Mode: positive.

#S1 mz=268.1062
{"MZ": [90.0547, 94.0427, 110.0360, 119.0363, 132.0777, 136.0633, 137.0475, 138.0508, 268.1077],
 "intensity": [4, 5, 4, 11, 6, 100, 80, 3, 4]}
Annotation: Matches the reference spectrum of Adenosine. Formula C10H13N5O4, ion [M+H]+, structure Nc1ncnc2c1ncn2C1OC(CO)C(O)C1O. Class: Nucleosides, nucleotides, and analogues / Purine nucleosides. Eluted at 24 s.
Annotated peaks: 268.1077: C10H14N5O4+ (precursor); 137.0475: C5H5N4O+; 136.0633: C5H6N5+ protonated adenine

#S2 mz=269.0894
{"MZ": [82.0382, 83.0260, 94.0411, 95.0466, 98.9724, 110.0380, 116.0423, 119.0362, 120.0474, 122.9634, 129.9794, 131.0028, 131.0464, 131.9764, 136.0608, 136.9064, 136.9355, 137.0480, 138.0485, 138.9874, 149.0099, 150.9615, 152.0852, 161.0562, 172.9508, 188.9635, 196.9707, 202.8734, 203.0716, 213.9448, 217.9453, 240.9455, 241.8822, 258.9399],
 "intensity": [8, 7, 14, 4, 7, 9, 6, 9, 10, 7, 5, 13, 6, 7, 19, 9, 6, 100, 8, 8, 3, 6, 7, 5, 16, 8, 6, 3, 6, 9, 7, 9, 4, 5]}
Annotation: Likely formula C10H12N4O5 ([M+H]+, ion C10H13N4O5+). Likely class: Purine nucleosides. Confidence 0.93. Eluted at 71 s.
Annotated peaks: 161.0562: C5H9N2O4+; 137.0480: C5H5N4O+; 136.0608: C4H10NO4+; 131.0464: C4H7N2O3+; 129.9794: C3NO5+; 120.0474: C7H6NO+; 94.0411: C4H4N3+; 83.0260: C3H3N2O+
Chance of each structure for C10H12N4O5 [M+H]+: Inosine, O=c1nc[nH]c2c1ncn2C1OC(CO)C(O)C1O: 22%; Allopurinol riboside, OCC1OC(n2ncc3c(O)ncnc32)C(O)C1O: 14%; other: 64%

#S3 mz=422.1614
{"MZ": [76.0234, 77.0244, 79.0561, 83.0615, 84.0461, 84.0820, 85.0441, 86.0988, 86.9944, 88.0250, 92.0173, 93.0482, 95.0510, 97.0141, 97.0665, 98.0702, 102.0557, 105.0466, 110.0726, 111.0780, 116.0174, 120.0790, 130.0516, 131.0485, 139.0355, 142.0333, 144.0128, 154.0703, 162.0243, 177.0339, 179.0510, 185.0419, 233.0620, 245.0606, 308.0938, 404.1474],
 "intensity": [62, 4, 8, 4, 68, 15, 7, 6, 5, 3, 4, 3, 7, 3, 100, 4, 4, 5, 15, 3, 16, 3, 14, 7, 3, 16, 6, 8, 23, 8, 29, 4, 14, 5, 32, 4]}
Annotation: Likely formula C16H27N3O8S ([M+H]+, ion C16H28N3O8S+). Likely class: Carboxylic acids and derivatives. Confidence 0.78. Eluted at 134 s.
Annotated peaks: 245.0606: C9H13N2O4S+; 233.0620: C8H13N2O4S+; 162.0243: C5H8NO3S+; 154.0703: C8H12NS+; 144.0128: C5H6NO2S+; 142.0333: C6H8NOS+; 130.0516: C5H8NO3+; 116.0174: C4H6NOS+; 110.0726: C5H8N3+; 105.0466: C6H5N2+; 102.0557: C4H8NO2+; 97.0665: C6H9O+; 95.0510: C6H7O+; 86.0988: C5H12N+; 84.0820: C5H10N+; 84.0461: C4H6NO+; 79.0561: C6H7+; 76.0234: C2H6NS+

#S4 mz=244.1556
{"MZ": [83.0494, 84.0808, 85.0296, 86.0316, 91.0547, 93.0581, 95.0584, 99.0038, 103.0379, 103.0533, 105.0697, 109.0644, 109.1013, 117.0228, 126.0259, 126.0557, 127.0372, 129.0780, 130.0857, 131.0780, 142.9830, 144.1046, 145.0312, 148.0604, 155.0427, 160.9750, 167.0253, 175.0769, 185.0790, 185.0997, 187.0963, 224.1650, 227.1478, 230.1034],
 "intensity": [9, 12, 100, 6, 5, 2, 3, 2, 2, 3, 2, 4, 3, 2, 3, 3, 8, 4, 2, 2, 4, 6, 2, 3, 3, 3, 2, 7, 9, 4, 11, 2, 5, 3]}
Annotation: Composition C12H22NO4+; not identified further. Confidence 0.99. Eluted at 138 s.
Annotated peaks: 187.0963: C9H15O4+ (C3H7N lost); 144.1046: C7H14NO2+; 91.0547: C7H7+; 85.0296: C4H5O2+; 84.0808: C5H10N+; 83.0494: C5H7O+

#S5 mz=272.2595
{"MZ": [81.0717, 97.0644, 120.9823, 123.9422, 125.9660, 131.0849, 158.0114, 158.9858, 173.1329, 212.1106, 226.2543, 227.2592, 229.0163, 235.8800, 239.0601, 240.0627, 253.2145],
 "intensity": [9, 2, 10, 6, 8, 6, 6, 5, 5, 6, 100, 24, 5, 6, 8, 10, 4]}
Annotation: Composition C16H34NO2+; not identified further. Confidence 0.92. Eluted at 187 s.
Annotated peaks: 226.2543: C15H32N+ (CH2O2 lost); 81.0717: C6H9+

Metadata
Organism or sample type: Mus musculus
Instrument: maXis
Study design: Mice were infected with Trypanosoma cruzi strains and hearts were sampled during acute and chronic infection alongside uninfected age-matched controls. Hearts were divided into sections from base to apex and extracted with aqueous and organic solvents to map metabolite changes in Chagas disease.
Material: heart tissue
Health: uninfected control
Dataset: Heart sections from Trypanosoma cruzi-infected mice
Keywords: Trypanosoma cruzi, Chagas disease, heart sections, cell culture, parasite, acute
